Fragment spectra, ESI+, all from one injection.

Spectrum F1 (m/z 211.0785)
57.0707 ... 100 C4H9+
127.0216 ... 7 C6H7OS+ loss of C5H8O
155.0163 ... 14 C7H7O2S+ loss of C4H8
211.0790 ... 65 C11H15O2S+ (precursor)
ID: Ion formula C11H15O2S+; adduct and structure open. Confidence 0.99. Observed at 2.8 min.

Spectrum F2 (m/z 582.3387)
55.0187 ... 3
55.0551 ... 3
57.0343 ... 5 C3H5O+
57.0707 ... 21 C4H9+
67.0550 ... 5 C5H7+
69.0706 ... 4
71.0863 ... 14 C5H11+
73.0292 ... 5 C3H5O2+
81.0706 ... 9 C6H9+
83.0862 ... 5 C6H11+
85.1018 ... 9 C6H13+
86.0970 ... 8 C5H12N+
95.0861 ... 11 C7H11+
97.1018 ... 4
98.9847 ... 2
101.0239 ... 18 C4H5O3+
109.1016 ... 5 C8H13+
125.0002 ... 5 C2H6O4P+
142.0266 ... 29 C2H9NO4P+
175.0604 ... 9 C7H11O5+
184.0736 ... 21 C5H15NO4P+
185.0774 ... 5
186.0781 ... 2
255.0266 ... 3
310.3116 ... 4
341.3051 ... 13 C21H41O3+
441.3210 ... 100 C25H45O6+
ID: Ion formula C27H53NO10P+; adduct and structure open. Confidence 0.99. Observed at 3.1 min.

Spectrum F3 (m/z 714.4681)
60.0816 ... 6 C3H10N+
71.0736 ... 4
86.0970 ... 33 C5H12N+
98.9846 ... 3
104.1075 ... 3
125.0001 ... 21 C2H6O4P+
184.0736 ... 100 C5H15NO4P+
714.4705 ... 6 C38H69NO9P+ (precursor)
ID: Ion formula C38H69NO9P+; adduct and structure open. Likely class: Glycerophospholipids. Confidence 0.90. Observed at 3.2 min.

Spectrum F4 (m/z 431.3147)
55.0551 ... 15 C4H7+
57.0707 ... 16 C4H9+
67.0550 ... 21 C5H7+
69.0706 ... 18 C5H9+
71.0863 ... 14 C5H11+
79.0550 ... 17 C6H7+
81.0706 ... 100 C6H9+
83.0862 ... 8 C6H11+
86.0970 ... 12
91.0546 ... 14 C7H7+
93.0706 ... 22 C7H9+
95.0861 ... 58 C7H11+
105.0702 ... 15 C8H9+
107.0860 ... 14 C8H11+
109.0653 ... 5 C7H9O+
109.1017 ... 16 C8H13+
113.0002 ... 19
117.0703 ... 7 C9H9+
119.0495 ... 7 C8H7O+
119.0858 ... 10 C9H11+
121.0654 ... 14 C8H9O+
121.1017 ... 8 C9H13+
125.0001 ... 7
131.0856 ... 12 C10H11+
133.1016 ... 6 C10H13+
135.1172 ... 6 C10H15+
143.0856 ... 8 C11H11+
145.1012 ... 11 C11H13+
147.0808 ... 5 C10H11O+
151.0756 ... 8 C9H11O2+
169.0263 ... 23
184.0736 ... 31 C9H12O4+•
201.0915 ... 7 C13H13O2+
221.1106 ... 7
413.3036 ... 23
431.3148 ... 23 C27H43O4+ (precursor)
ID: Level 4: C27H43O4+. Observed at 3.3 min.

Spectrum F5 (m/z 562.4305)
53.0398 ... 4
55.0551 ... 8 C4H7+
57.0343 ... 10 C3H5O+
57.0707 ... 38 C4H9+
59.0500 ... 8 C3H7O+
67.0551 ... 12 C5H7+
69.0708 ... 7 C5H9+
71.0501 ... 5 C4H7O+
71.0863 ... 29 C5H11+
79.0549 ... 26 C6H7+
81.0341 ... 18 C5H5O+
81.0704 ... 25 C6H9+
83.0860 ... 12 C6H11+
85.1020 ... 21 C6H13+
86.0975 ... 3
88.0401 ... 5
89.0604 ... 5
91.0550 ... 10 C7H7+
93.0706 ... 5 C7H9+
95.0861 ... 16 C7H11+
97.1017 ... 8 C7H13+
109.0656 ... 17 C7H9O+
109.1016 ... 8 C8H13+
137.0600 ... 91 C8H9O2+
148.0518 ... 3
184.0737 ... 5
201.1878 ... 4
211.0971 ... 25 C11H15O4+
238.2384 ... 4
300.7780 ... 3
341.3049 ... 100 C21H41O3+
437.3221 ... 4
475.2689 ... 4
477.3583 ... 50 C29H49O5+ loss of CH11NO3
ID: Likely formula C30H56O8 ([M+NH4]+, ion C30H60NO8+). Confidence 0.93. Observed at 3.4 min.

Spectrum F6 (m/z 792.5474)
60.0816 ... 6 C3H10N+
67.0550 ... 2
71.0737 ... 3
86.0970 ... 31 C5H12N+
91.0548 ... 3
98.9846 ... 3
104.1075 ... 2
125.0001 ... 21 C2H6O4P+
184.0736 ... 100 C5H15NO4P+
651.5340 ... 6
ID: Ion formula C45H79NO8P+; adduct and structure open. Likely class: Glycerophospholipids. Confidence 0.99. Observed at 3.7 min.

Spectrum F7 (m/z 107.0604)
51.0437 ... 5
63.0887 ... 7
66.0346 ... 100 C4H4N+ loss of C2H3N
67.9382 ... 6
80.0502 ... 19 C5H6N+ loss of HCN
90.9433 ... 7
100.8857 ... 6
107.0609 ... 54 C6H7N2+ (precursor)
ID: Ion formula C6H7N2+; adduct and structure open. Confidence 0.90. Observed at 4.1 min.

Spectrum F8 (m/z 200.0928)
66.0346 ... 46 C4H4N+
81.0456 ... 7 C4H5N2+
105.0454 ... 10 C6H5N2+ loss of C4H5N3
106.0368 ... 5
109.0401 ... 9
118.0405 ... 41 C6H4N3+ loss of C4H6N2
120.0560 ... 9 C6H6N3+ loss of C4H4N2
132.0558 ... 22 C7H6N3+ loss of C3H4N2
133.0637 ... 36 C7H7N3+•
136.0511 ... 27
159.0669 ... 47 C8H7N4+ loss of C2H3N
160.0744 ... 89 C8H8N4+•
160.1054 ... 5
173.0821 ... 18 C9H9N4+ loss of HCN
193.0163 ... 6
200.0927 ... 100 C10H10N5+ (precursor)
ID: Ion formula C10H10N5+; adduct and structure open. Confidence 1.00. Observed at 4.9 min.

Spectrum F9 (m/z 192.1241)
56.0503 ... 12 C3H6N+
58.0659 ... 5 C3H8N+
59.0611 ... 8 C2H7N2+
68.0501 ... 16 C4H6N+
69.0455 ... 7 C3H5N2+
81.0453 ... 6 C4H5N2+
83.0611 ... 12 C4H7N2+
95.0609 ... 11 C5H7N2+ loss of C4H7N3
98.0719 ... 7 C4H8N3+ loss of C5H6N2
107.0614 ... 6 C6H7N2+ loss of C3H7N3
108.0559 ... 11 C5H6N3+ loss of C4H8N2
109.0512 ... 5 C4H5N4+ loss of C5H9N
109.0765 ... 20 C6H9N2+ loss of C3H5N3
110.0717 ... 42 C5H8N3+ loss of C4H6N2
111.0796 ... 16
112.0875 ... 27 C5H10N3+ loss of C4H4N2
117.1259 ... 5
119.0497 ... 6
122.0712 ... 11 C6H8N3+ loss of C3H6N2
123.0798 ... 6 C6H9N3+•
123.9649 ... 5
124.0875 ... 10 C6H10N3+ loss of C3H4N2
133.0646 ... 8 C7H7N3+•
133.0753 ... 7
134.0714 ... 14 C7H8N3+ loss of C2H6N2
136.0869 ... 6 C7H10N3+ loss of C2H4N2
138.1026 ... 7 C7H12N3+ loss of C2H2N2
149.0824 ... 17 C7H9N4+ loss of C2H5N
150.0877 ... 7
150.1029 ... 20 C8H12N3+ loss of CH2N2
151.0980 ... 45 C7H11N4+ loss of C2H3N
152.1058 ... 9 C7H12N4+•
153.8747 ... 5
165.1126 ... 8
175.0979 ... 21 C9H11N4+ loss of NH3
192.1246 ... 100 C9H14N5+ (precursor)
ID: Ion formula C9H14N5+; adduct and structure open. Confidence 1.00. Observed at 5.0 min.

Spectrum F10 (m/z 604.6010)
55.0551 ... 2
56.0503 ... 4 C3H6N+
57.0707 ... 4
67.0550 ... 5 C5H7+
69.0706 ... 2
79.0550 ... 3
81.0706 ... 5 C6H9+
82.0657 ... 18 C5H8N+
83.0862 ... 2
93.0705 ... 3
95.0861 ... 4
96.0812 ... 3
109.1017 ... 2
252.2684 ... 7 C17H34N+
264.2686 ... 100 C18H34N+
282.2789 ... 10
586.5911 ... 3
ID: Ion formula C40H78NO2+; adduct and structure open. Confidence 1.00. Observed at 5.2 min.

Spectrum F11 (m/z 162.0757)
56.0502 ... 14 C3H6N+
58.0295 ... 20 C2H4NO+
60.0452 ... 50 C2H6NO+
60.0815 ... 50 C3H10N+
60.8884 ... 11
69.0341 ... 16 C4H5O+ loss of C2H7NO3
72.0451 ... 13 C3H6NO+ loss of C3H6O3
74.0608 ... 15 C3H8NO+ loss of C3H4O3
80.0498 ... 19 C5H6N+ loss of CH6O4
81.0339 ... 11 C5H5O+ loss of CH7NO3
84.0450 ... 97 C4H6NO+ loss of C2H6O3
85.0290 ... 45 C4H5O2+ loss of C2H7NO2
86.0245 ... 24 C3H4NO2+ loss of C3H8O2
91.0549 ... 16
98.0605 ... 48 C5H8NO+ loss of CH2O2 + H2O
102.0916 ... 30
103.0395 ... 86 C4H7O3+ loss of C2H5NO
111.9686 ... 14
116.0710 ... 96 C5H10NO2+ loss of CH2O2
126.0554 ... 32 C6H8NO2+ loss of 2 H2O
130.0499 ... 23 C5H8NO3+ loss of CH4O
137.9698 ... 14
144.0658 ... 100 C6H10NO3+ loss of H2O
162.0772 ... 97 C6H12NO4+ (precursor)
ID: Ion formula C6H12NO4+; adduct and structure open. Confidence 0.99. Observed at 5.8 min.
Possible structures (probability): Glucosamine, NC1C(O)OC(CO)C(O)C1O as [M+H-H2O]+ 0.06; 2-imino-6-methyloxane-3,4,5-triol, CC1OC(=N)C(O)C(O)C1O as [M+H]+ 0.04; none of these 0.90

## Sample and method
Organism: Mus musculus
Instrument: Q Exactive Plus
Sample metadata: health: influenza; treatment: influenza A virus infection; extract: methanol-water then dichloromethane-methanol; material: lung tissue; latitude and longitude as deposited: 35.19 N, 97.44 W; method: C8 reverse phase, positive polarity, ddMS2, Q Exactive Plus
Data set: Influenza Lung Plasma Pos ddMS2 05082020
